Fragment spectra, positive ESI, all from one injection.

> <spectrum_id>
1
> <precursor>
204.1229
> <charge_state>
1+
60.082 <151>(C3H10N+)  85.029 <999>(C4H5O2+)
144.102 <36>  145.049 <150>(C6H9O4+ (loss of C3H9N))
204.123 <392>(C9H18NO4+ precursor)
Ion formula C9H18NO4+; adduct and structure open. It comes off at 0.5 min.

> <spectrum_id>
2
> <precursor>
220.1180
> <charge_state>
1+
72.045 <79>(C3H6NO+)  85.066 <75>(C5H9O+)
90.056 <999>(C3H8NO2+)  98.024 <84>(C4H4NO2+)
103.076 <93>(C5H11O2+ from *C(O)C(C)(C)CO)  106.911 <50>
116.035 <175>(C4H6NO3+ from *C(=O)NCCC(=O)O)  124.076 <92>(C7H10NO+ (loss of C2H8O4))
142.087 <77>(C7H12NO2+ (loss of C2H6O3))  184.096 <236>(C9H14NO3+ (loss of 2 H2O))
202.108 <294>(C9H16NO4+ (loss of H2O))  220.118 <431>(C9H18NO5+ precursor)
C9H17NO5, seen as [M+H]+. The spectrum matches pantothenic acid, CC(C)(CO)C(O)C(=O)NCCC(=O)O (MSI level 2). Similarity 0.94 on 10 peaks. It comes off at 0.8 min.

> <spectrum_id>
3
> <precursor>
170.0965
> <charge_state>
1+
79.027 <44>  92.050 <147>(C6H6N+ (loss of C6H6))
93.058 <141>(C6H7N+•)  170.096 <999>(C12H12N+ precursor)
Ion formula C12H12N+; adduct and structure open. It comes off at 0.9 min.

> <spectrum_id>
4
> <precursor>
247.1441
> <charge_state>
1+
59.932 <23>  60.082 <458>(C3H10N+ protonated trimethylamine)
118.065 <55>(C8H8N+ from *c1c[nH]c2ccccc12)  144.081 <68>(C10H10N+)
146.060 <443>(C9H8NO+)  176.945 <31>
188.071 <999>(C11H10NO2+ (loss of C3H9N))  247.145 <70>(C14H19N2O2+ precursor)
[M+H]+, C14H18N2O2, C[N+](C)(C)C(Cc1c[nH]c2ccccc12)C(=O)[O-], Hypaphorine [level 2]. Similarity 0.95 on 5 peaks. It comes off at 1.5 min.

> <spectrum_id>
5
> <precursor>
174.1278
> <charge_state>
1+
54.063 <53>  92.978 <61>
132.081 <143>(C9H10N+ (loss of C3H6))  174.127 <999>(C12H16N+ precursor)
C12H16N+; most likely C12H15N as [M+H]+. No structure assigned. It comes off at 1.7 min.

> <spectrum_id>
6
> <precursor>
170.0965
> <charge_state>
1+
86.057 <46>  92.050 <137>(C6H6N+ (loss of C6H6))
93.058 <138>(C6H7N+•)  111.899 <50>
141.079 <46>  150.872 <44>
151.012 <44>  170.096 <999>(C12H12N+ precursor)
Ion formula C12H12N+; adduct and structure open. Class: Benzene and substituted derivatives. It comes off at 2.1 min.

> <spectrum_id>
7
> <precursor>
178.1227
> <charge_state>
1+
58.066 <200>(C3H8N+)  88.022 <166>
91.055 <235>(C7H7+ (loss of C4H9NO))  119.049 <521>(C8H7O+ (loss of C3H9N))
178.123 <999>(C11H16NO+ precursor)
Ion formula C11H16NO+; adduct and structure open. It comes off at 3.5 min.
Chance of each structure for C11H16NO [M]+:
  (3-formylphenyl)methyl-trimethylazanium, C[N+](C)(C)Cc1cccc(C=O)c1: 0.18
  (2-formylphenyl)methyl-trimethylazanium, C[N+](C)(C)Cc1ccccc1C=O: 0.18
  trimethyl(phenacyl)azanium, C[N+](C)(C)CC(=O)c1ccccc1: 0.16
  (4-formylphenyl)methyl-trimethylazanium, C[N+](C)(C)Cc1ccc(C=O)cc1: 0.04
  something else: 0.44

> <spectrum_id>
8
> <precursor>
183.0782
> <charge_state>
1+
56.943 <63>  72.938 <75>
97.969 <56>  98.985 <999>(H4O4P+ (loss of C6H12))
113.964 <372>  127.016 <342>(C2H8O4P+ (loss of C4H8))
131.974 <137>  141.958 <62>
147.046 <34>  155.047 <130>(C4H12O4P+ (loss of C2H4))
159.969 <112>
Best structure, with high confidence: Triethyl phosphate, CCOP(=O)(OCC)OCC (C6H15O4P, [M+H]+). It comes off at 5.8 min.
Chance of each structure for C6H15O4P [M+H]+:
  Triethyl phosphate, CCOP(=O)(OCC)OCC: 0.97
  something else: 0.03

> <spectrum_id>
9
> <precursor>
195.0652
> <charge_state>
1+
58.066 <43>  64.024 <48>
81.946 <37>  89.061 <77>
101.006 <44>  135.044 <51>(C8H7O2+ (loss of C2H4O2))
136.048 <154>  158.957 <49>
163.039 <999>(C9H7O3+ (loss of CH4O))
C10H11O4+; most likely C10H10O4 as [M+H]+. No structure assigned. It comes off at 7.7 min.
Chance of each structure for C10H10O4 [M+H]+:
  Methyl 2,5-dihydroxycinnamate, COC(=O)C=Cc1cc(O)ccc1O: 0.30
  Methyl caffeate, COC(=O)C=Cc1ccc(O)c(O)c1: 0.10
  Dimethyl phthalate, COC(=O)c1ccccc1C(=O)OC: 0.07
  something else: 0.53

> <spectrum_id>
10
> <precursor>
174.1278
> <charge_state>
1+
70.097 <68>  74.948 <57>
91.001 <70>  118.066 <66>(C8H8N+ (loss of C4H8))
132.081 <170>(C9H10N+ (loss of C3H6))  174.128 <999>(C12H16N+ precursor)
C12H16N+; most likely C12H15N as [M+H]+. No structure assigned. It comes off at 8.1 min.
Chance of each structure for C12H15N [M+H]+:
  1-Butyl-1H-indole, CCCCn1ccc2ccccc21: 0.14
  something else: 0.86

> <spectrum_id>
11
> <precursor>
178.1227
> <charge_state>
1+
58.066 <214>(C3H8N+)  85.043 <42>
88.022 <143>  91.055 <244>(C7H7+ (loss of C4H9NO))
119.049 <509>(C8H7O+ (loss of C3H9N))  178.123 <999>(C11H16NO+ precursor)
Ion formula C11H16NO+; adduct and structure open. It comes off at 8.8 min.
Chance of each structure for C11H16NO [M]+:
  (3-formylphenyl)methyl-trimethylazanium, C[N+](C)(C)Cc1cccc(C=O)c1: 0.18
  (2-formylphenyl)methyl-trimethylazanium, C[N+](C)(C)Cc1ccccc1C=O: 0.18
  trimethyl(phenacyl)azanium, C[N+](C)(C)CC(=O)c1ccccc1: 0.16
  (4-formylphenyl)methyl-trimethylazanium, C[N+](C)(C)Cc1ccc(C=O)cc1: 0.04
  something else: 0.44

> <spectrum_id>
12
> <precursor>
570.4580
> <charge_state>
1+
87.045 <61>(C4H7O2+)  89.060 <999>(C4H9O2+)
91.970 <48>  133.086 <538>(C6H13O3+)
177.113 <176>(C8H17O4+)  253.161 <51>
271.226 <51>  298.983 <49>
299.269 <48>  342.007 <52>
355.219 <49>  371.227 <618>
553.435 <61>  570.455 <342>(C29H64NO9+ precursor)
C29H64NO9+; most likely C29H60O9 as [M+NH4]+. No structure assigned. It comes off at 12.2 min.
Chance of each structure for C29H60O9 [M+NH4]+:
  CCCCCCCCCCCC(C)OCCOCCOCCOCCOCCOCCOCCOCCO: 0.26
  CCCCCCCCCCCCCOCCOCCOCCOCCOCCOCCOCCOCCO: 0.14
  CCCCCCCCCCC(CC)OCCOCCOCCOCCOCCOCCOCCOCCO (in silico): 0.04
  CCCCCCC(CCCCCC)OCCOCCOCCOCCOCCOCCOCCOCCO (in silico): 0.03
  something else: 0.53

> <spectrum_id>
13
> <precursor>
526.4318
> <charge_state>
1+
85.101 <36>  89.060 <999>
116.092 <34>  133.086 <476>
177.112 <105>  204.075 <44>
204.205 <33>  302.145 <36>
327.201 <896>(C14H31O8+)  433.820 <36>
509.404 <88>  526.432 <238>(C27H60NO8+ precursor)
C27H60NO8+; most likely C27H56O8 as [M+NH4]+. No structure assigned. It comes off at 12.2 min.
Chance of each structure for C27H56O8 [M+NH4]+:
  CCCCCCCCCCCCCOCCOCCOCCOCCOCCOCCOCCO: 0.19
  CCCCCCCCCCCC(C)OCCOCCOCCOCCOCCOCCOCCO (in silico): 0.10
  something else: 0.71

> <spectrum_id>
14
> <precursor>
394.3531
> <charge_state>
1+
57.071 <45>(C4H9+)  69.037 <29>
71.086 <51>(C5H11+)  89.060 <594>
103.951 <31>  107.071 <57>(C4H11O3+)
133.086 <286>  177.113 <37>
182.103 <31>  194.005 <31>
195.123 <999>(C8H19O5+)  256.224 <31>
377.327 <136>(C21H45O5+ (loss of NH3))
C21H48NO5+; most likely C21H44O5 as [M+NH4]+. No structure assigned. It comes off at 12.2 min.
Chance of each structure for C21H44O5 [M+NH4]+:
  2-[2-[2-(2-tridecoxyethoxy)ethoxy]ethoxy]ethanol, CCCCCCCCCCCCCOCCOCCOCCOCCO: 0.30
  2-[2-[2-[2-(11-methyldodecoxy)ethoxy]ethoxy]ethoxy]ethanol, CC(C)CCCCCCCCCCOCCOCCOCCOCCO: 0.05
  something else: 0.65

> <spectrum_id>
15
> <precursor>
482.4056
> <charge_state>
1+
89.060 <999>  104.014 <55>
133.086 <536>  177.112 <101>
230.932 <64>  283.175 <936>(C12H27O7+)
375.007 <65>  455.857 <61>
457.937 <62>  465.377 <117>
482.406 <80>(C25H56NO7+ precursor)
C25H56NO7+; most likely C25H52O7 as [M+NH4]+. No structure assigned. It comes off at 12.2 min.
Chance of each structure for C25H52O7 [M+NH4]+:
  CCCCCCCCCCCCCOCCOCCOCCOCCOCCOCCO: 0.28
  CCCCCCCCCCCC(C)OCCOCCOCCOCCOCCOCCO (in silico): 0.06
  something else: 0.66

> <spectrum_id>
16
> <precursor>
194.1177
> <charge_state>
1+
57.962 <25>  58.066 <168>(C3H8N+)
75.033 <25>  75.077 <23>
91.963 <42>  135.044 <594>(C8H7O2+ (loss of C3H9N))
194.118 <999>(C11H16NO2+ precursor)
C11H16NO2+; most likely C11H15NO2 as [M+H]+. No structure assigned. It comes off at 12.3 min.
Chance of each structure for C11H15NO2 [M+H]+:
  1,3-Benzodioxolylbutanamine, CCC(N)Cc1ccc2c(c1)OCO2: 0.14
  something else: 0.86

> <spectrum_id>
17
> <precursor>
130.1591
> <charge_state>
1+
57.071 <103>(C4H9+ (loss of C4H11N))  59.061 <59>
72.082 <40>(C4H10N+ (loss of C4H10))  74.097 <190>(C4H12N+ (loss of C4H8))
88.077 <35>  88.113 <88>(C5H14N+ (loss of C3H6))
91.964 <35>  130.159 <999>(C8H20N+ precursor)
Ion formula C8H20N+; adduct and structure open. Class: Organonitrogen compounds. It comes off at 13.7 min.

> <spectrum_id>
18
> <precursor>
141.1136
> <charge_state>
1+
55.029 <56>  58.066 <102>(C3H8N+ (loss of C3H5N3))
71.061 <125>(C3H7N2+ (loss of C3H6N2))  79.905 <60>
85.077 <405>(C4H9N2+ (loss of C2H4N2))  95.061 <129>
98.072 <267>(C4H8N3+ (loss of C2H5N))  108.121 <58>
112.087 <929>(C5H10N3+ (loss of CH3N))  141.114 <999>(C6H13N4+ precursor)
Putatively Methenamine (C6H12N4, [M+H]+): C1N2CN3CN1CN(C2)C3. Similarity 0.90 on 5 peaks. It comes off at 14.1 min.

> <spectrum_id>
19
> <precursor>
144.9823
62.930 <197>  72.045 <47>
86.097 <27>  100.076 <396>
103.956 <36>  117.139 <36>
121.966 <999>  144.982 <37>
Unknown. It comes off at 14.6 min.

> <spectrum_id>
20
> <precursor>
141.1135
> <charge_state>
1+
58.066 <71>(C3H8N+ (loss of C3H5N3))  71.061 <85>(C3H7N2+ (loss of C3H6N2))
85.077 <446>(C4H9N2+ (loss of C2H4N2))  98.072 <181>(C4H8N3+ (loss of C2H5N))
112.087 <999>(C5H10N3+ (loss of CH3N))  141.113 <847>(C6H13N4+ precursor)
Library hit: Methenamine; C6H12N4; [M+H]+; C1N2CN3CN1CN(C2)C3. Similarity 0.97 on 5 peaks. It comes off at 14.6 min.

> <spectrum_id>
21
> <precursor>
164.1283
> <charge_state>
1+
92.096 <59>  102.092 <102>(C5H12NO+ (loss of C2H6O2))
120.102 <162>(C5H14NO2+ (loss of C2H4O))  143.918 <68>
164.128 <999>(C7H18NO3+ precursor)
C7H18NO3+; most likely C7H17NO3 as [M+H]+. No structure assigned. It comes off at 14.6 min.
Chance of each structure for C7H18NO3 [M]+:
  tris(2-hydroxyethyl)-methylazanium, C[N+](CCO)(CCO)CCO: 0.14
  something else: 0.86

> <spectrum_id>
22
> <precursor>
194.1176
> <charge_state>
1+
58.066 <139>(C3H8N+)  64.088 <28>
95.054 <33>  106.001 <32>
129.923 <29>  135.044 <665>(C8H7O2+ (loss of C3H9N))
135.987 <27>  194.118 <999>(C11H16NO2+ precursor)
C11H16NO2+; most likely C11H15NO2 as [M+H]+. No structure assigned. It comes off at 14.8 min.

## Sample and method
Organism: Pueraria montana var. lobata
Acquired on: orbitrap Q-Exactive focus
Sample metadata: material: donor compartment buffer with extract after jejunum exposure; treatment: exposed to porcine jejunum; time: 100 min
Dataset: 2107 absorption Pueraria montana lobata
